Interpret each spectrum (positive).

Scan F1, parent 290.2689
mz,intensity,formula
290.269,100,C16H36NO3+ precursor
273.189,3,
243.251,7,
242.248,36,C15H32NO+ loss of CH4O2
202.109,1,
149.096,6,
147.082,2,
145.103,2,
135.082,2,
123.118,1,
122.081,8,C4H12NO3+ loss of C12H24
119.087,3,
118.087,3,
109.066,2,
107.086,2,C8H11+ loss of C8H25NO3
107.049,4,
95.086,3,C7H11+ loss of C9H25NO3
93.071,2,C7H9+ loss of C9H27NO3
90.977,1,
88.076,8,C4H10NO+
81.070,4,C6H9+
81.034,1,
Result: Composition C16H36NO3+; not identified further. tR 267 s.

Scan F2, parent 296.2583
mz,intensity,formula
279.251,25,
278.247,100,C18H32NO+ loss of H2O
260.237,7,C18H30N+ loss of 2 H2O
250.939,9,
248.237,13,C17H30N+ loss of CH4O2
232.928,14,
204.933,3,
135.117,3,
134.068,3,
133.101,5,C10H13+ loss of C8H21NO2
133.065,45,C9H9O+ loss of C9H25NO
131.086,6,C10H11+ loss of C8H23NO2
121.101,6,C9H13+ loss of C9H21NO2
119.086,7,C9H11+ loss of C9H23NO2
117.070,4,C9H9+ loss of C9H25NO2
109.101,4,
107.086,8,C8H11+ loss of C10H23NO2
105.070,8,C8H9+ loss of C10H25NO2
95.086,10,C7H11+
94.065,5,C6H8N+
93.070,13,C7H9+
91.054,10,C7H7+
82.065,11,C5H8N+
81.070,11,C6H9+
80.050,3,
79.054,10,C6H7+
Result: Composition C18H34NO2+; not identified further. tR 277 s.

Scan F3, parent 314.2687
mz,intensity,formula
314.269,100,C18H36NO3+ precursor
296.257,23,C18H34NO2+ loss of H2O
278.249,31,C18H32NO+ loss of 2 H2O
268.916,4,
260.240,4,
250.942,11,
250.906,5,
232.932,21,
225.797,3,
202.109,4,
148.113,3,
135.118,6,C10H15+ loss of C8H21NO3
122.097,4,C8H12N+ loss of C10H24O3
121.102,13,
119.087,3,C9H11+ loss of C9H25NO3
116.072,14,
109.102,6,
107.087,13,
105.070,3,C8H9+
97.102,4,C7H13+
95.086,24,C7H11+
95.050,4,C6H7O+
94.066,6,C6H8N+
93.071,19,C7H9+
91.055,6,C7H7+
84.961,6,
81.070,28,C6H9+
79.055,18,C6H7+
Result: Composition C18H36NO3+; not identified further. tR 267 s.

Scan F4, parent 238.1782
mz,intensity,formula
238.178,100,C12H25NNaO2+ precursor
221.119,3,
166.896,2,
163.077,2,
133.087,2,
133.066,2,
123.081,4,C8H11O+ loss of C4H14NNaO
121.102,4,
119.087,3,C9H11+ loss of C3H14NNaO2
109.102,3,
103.076,3,C5H11O2+ loss of C7H14NNa
95.086,3,C7H11+ loss of C5H14NNaO2
93.071,2,C7H9+ loss of C5H16NNaO2
89.061,11,
84.961,3,
81.071,3,C6H9+ loss of C6H16NNaO2
Result: Composition C12H25NNaO2+; not identified further. Another ion of the same compound would help confirm this. tR 206 s.

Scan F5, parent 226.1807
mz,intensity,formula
226.180,100,C13H24NO2+ precursor
208.170,8,C13H22NO+ loss of H2O
198.185,10,C12H24NO+ loss of CO
181.181,12,
181.161,11,
180.175,68,C12H22N+ loss of CH2O2
173.133,9,C13H17+ loss of 2 H2O + NH3
164.152,5,
163.148,31,C12H19+ loss of CH5NO2
162.008,26,
143.997,9,
138.128,6,C9H16N+ loss of C4H8O2
135.117,5,C10H15+ loss of C3H9NO2
124.112,9,C8H14N+ loss of C5H10O2
121.101,17,C9H13+ loss of C4H11NO2
114.092,5,C6H12NO+ loss of C7H12O
111.080,10,C7H11O+ loss of C6H13NO
109.101,6,C8H13+ loss of C5H11NO2
107.086,20,C8H11+ loss of C5H13NO2
97.101,15,C7H13+ loss of C6H11NO2
97.065,7,C6H9O+ loss of C7H15NO
95.086,21,C7H11+ loss of C6H13NO2
93.070,11,C7H9+ loss of C6H15NO2
90.977,5,
84.960,17,
83.086,23,C6H11+ loss of C7H13NO2
81.070,23,C6H9+ loss of C7H15NO2
79.055,5,C6H7+ loss of C7H17NO2
Result: Composition C13H24NO2+; not identified further. tR 223 s.

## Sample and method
Organism or sample type: Zea mays
Mass spectrometer: Q-Exactive
Preparation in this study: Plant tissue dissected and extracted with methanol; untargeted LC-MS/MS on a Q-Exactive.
Extract: methanol
Material: corn plant tissue
Treatment: untreated control
Study: Corn-Bacillus Interaction V
